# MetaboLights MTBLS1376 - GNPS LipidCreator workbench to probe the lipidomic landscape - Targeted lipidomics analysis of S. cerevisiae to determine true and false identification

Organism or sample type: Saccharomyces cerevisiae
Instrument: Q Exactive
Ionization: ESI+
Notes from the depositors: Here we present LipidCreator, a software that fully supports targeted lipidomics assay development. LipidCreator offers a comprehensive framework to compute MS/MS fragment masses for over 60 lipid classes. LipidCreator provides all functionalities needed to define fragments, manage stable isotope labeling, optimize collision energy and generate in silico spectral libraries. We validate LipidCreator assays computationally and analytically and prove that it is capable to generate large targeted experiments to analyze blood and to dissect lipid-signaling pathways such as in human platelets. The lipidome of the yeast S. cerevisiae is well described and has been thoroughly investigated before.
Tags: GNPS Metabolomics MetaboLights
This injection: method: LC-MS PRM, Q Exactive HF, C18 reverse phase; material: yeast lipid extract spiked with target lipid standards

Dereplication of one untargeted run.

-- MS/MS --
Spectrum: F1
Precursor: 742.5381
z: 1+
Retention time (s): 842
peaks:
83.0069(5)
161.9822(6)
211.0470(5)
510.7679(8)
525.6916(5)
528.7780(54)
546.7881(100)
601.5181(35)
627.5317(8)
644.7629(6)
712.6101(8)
Fragments are those of a phosphatidylethanolamine. Mass fits PE 36:3, C41H76NO8P, as [M+H]+.
Peak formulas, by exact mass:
- 601.5181: C39H69O4+

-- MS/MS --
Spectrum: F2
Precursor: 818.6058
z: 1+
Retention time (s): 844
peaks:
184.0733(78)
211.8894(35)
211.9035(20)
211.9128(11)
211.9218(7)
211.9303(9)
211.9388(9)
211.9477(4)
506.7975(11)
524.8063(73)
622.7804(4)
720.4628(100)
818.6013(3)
Level 3: PC O-40:7 | C48H84NO7P | [M+H]+.
Peak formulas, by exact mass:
- 818.6013: precursor
- 184.0733: C5H15NO4P+

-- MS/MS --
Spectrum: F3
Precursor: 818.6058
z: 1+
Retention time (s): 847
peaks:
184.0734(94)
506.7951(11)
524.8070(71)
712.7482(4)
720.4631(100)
[M+H]+ of PC O-40:7, C48H84NO7P (rule-based lipid annotation).
Peak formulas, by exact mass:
- 184.0734: C5H15NO4P+

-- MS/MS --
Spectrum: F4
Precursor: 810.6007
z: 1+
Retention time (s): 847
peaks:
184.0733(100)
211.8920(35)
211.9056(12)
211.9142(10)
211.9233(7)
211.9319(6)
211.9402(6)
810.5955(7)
Fragments are those of a phosphatidylcholine. Mass fits PC 38:4, C46H84NO8P, as [M+H]+.
Peak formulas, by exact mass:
- 810.5955: precursor
- 184.0733: C5H15NO4P+

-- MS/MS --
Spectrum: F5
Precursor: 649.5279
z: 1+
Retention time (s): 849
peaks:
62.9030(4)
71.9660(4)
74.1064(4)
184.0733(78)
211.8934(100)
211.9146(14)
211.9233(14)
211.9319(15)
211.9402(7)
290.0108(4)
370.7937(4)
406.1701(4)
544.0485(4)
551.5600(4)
sphingomyelin; SM 30:0;O2; C35H73N2O6P; [M+H]+.
Peak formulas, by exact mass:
- 184.0733: C5H15NO4P+

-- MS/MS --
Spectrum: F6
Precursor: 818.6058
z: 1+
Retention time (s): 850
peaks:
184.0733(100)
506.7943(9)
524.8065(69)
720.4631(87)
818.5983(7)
ether phosphatidylcholine; PC O-40:7; C48H84NO7P; [M+H]+.
Peak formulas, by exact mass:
- 818.5983: precursor
- 184.0733: C5H15NO4P+

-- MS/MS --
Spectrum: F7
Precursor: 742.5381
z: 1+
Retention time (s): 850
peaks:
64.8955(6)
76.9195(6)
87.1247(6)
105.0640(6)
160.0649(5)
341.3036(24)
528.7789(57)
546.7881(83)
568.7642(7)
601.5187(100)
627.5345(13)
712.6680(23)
phosphatidylethanolamine; PE 36:3; C41H76NO8P; [M+H]+.
Peak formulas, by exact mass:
- 601.5187: C39H69O4+

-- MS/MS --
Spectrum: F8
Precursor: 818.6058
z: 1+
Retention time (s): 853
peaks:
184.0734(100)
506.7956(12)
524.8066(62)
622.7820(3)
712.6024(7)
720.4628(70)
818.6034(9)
Lipid: PC O-40:7 (C48H84NO7P, [M+H]+).
Peak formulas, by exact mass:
- 818.6034: precursor
- 184.0734: C5H15NO4P+

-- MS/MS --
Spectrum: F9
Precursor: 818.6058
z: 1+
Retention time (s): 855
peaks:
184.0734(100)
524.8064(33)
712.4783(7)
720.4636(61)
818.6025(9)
Lipid: PC O-40:7 (C48H84NO7P, [M+H]+).
Peak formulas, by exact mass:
- 818.6025: precursor
- 184.0734: C5H15NO4P+

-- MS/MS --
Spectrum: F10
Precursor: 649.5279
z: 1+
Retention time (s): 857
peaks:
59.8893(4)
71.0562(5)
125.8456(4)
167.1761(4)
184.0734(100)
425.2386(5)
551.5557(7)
Fragments are those of a sphingomyelin. Mass fits SM 30:0;O2, C35H73N2O6P, as [M+H]+.
Peak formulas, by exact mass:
- 184.0734: C5H15NO4P+

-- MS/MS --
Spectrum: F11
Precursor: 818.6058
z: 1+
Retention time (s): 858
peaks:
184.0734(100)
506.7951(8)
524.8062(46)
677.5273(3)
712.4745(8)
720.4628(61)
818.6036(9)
[M+H]+ of PC O-40:7, C48H84NO7P (rule-based lipid annotation).
Peak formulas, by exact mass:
- 818.6036: precursor
- 184.0734: C5H15NO4P+

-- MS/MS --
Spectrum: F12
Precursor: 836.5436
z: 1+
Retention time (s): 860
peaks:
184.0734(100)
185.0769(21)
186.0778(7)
Likely formula C46H78NO10P ([M+H]+, ion C46H79NO10P+). Class: Glycerophospholipids.
Peak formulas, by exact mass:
- 184.0734: C5H15NO4P+

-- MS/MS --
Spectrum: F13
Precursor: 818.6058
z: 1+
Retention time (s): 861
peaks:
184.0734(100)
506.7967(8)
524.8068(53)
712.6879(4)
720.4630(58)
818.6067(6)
Level 3: PC O-40:7 | C48H84NO7P | [M+H]+. Sum composition; the individual chains are not resolved.
Peak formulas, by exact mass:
- 818.6067: precursor
- 184.0734: C5H15NO4P+

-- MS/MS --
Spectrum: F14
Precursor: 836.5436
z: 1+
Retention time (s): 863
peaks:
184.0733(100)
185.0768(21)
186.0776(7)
Likely formula C46H78NO10P ([M+H]+, ion C46H79NO10P+). Class: Glycerophospholipids.
Peak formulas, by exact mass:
- 184.0733: C5H15NO4P+

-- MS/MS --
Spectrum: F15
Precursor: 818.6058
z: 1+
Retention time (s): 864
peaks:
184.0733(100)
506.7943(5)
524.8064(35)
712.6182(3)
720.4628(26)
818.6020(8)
Lipid: PC O-40:7 (C48H84NO7P, [M+H]+).
Peak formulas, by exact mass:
- 818.6020: precursor
- 184.0733: C5H15NO4P+

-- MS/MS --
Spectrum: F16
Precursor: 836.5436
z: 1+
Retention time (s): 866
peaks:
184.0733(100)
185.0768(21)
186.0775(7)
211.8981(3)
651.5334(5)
Likely formula C46H78NO10P ([M+H]+, ion C46H79NO10P+). Class: Glycerophospholipids.
Peak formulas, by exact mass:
- 184.0733: C5H15NO4P+

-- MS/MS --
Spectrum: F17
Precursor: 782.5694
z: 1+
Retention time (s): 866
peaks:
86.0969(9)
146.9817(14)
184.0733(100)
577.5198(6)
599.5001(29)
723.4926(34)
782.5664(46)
The ion is C42H82NNaO8P+. Class: Glycerophospholipids.
Peak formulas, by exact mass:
- 782.5664: precursor
- 723.4926: C39H73NaO8P+
- 599.5001: C37H68NaO4+
- 577.5198: C37H69O4+
- 146.9817: C2H5NaO4P+
- 86.0969: C5H12N+

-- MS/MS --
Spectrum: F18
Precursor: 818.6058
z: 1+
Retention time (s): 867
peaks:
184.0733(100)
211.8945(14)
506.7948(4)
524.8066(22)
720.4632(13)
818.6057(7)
Lipid: PC O-40:7 (C48H84NO7P, [M+H]+).
Peak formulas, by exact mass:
- 818.6057: precursor
- 184.0733: C5H15NO4P+

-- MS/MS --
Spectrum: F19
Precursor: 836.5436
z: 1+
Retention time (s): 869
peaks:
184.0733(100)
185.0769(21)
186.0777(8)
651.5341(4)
Likely formula C46H78NO10P ([M+H]+, ion C46H79NO10P+). Class: Glycerophospholipids.
Peak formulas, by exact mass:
- 184.0733: C5H15NO4P+

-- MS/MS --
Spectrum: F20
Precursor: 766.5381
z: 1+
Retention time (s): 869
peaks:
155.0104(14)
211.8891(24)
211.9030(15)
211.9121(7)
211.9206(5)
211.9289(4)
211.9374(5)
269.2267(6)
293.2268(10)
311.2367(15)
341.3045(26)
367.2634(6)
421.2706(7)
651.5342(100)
The ion is C43H77NO8P+. Class: Glycerophospholipids.
Peak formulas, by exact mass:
- 651.5342: C39H74NO4P+•
- 421.2706: C21H42O6P+
- 367.2634: C25H35O2+
- 341.3045: C21H41O3+
- 311.2367: C22H31O+
- 293.2268: C22H29+
- 269.2267: C20H29+
- 155.0104: C3H8O5P+
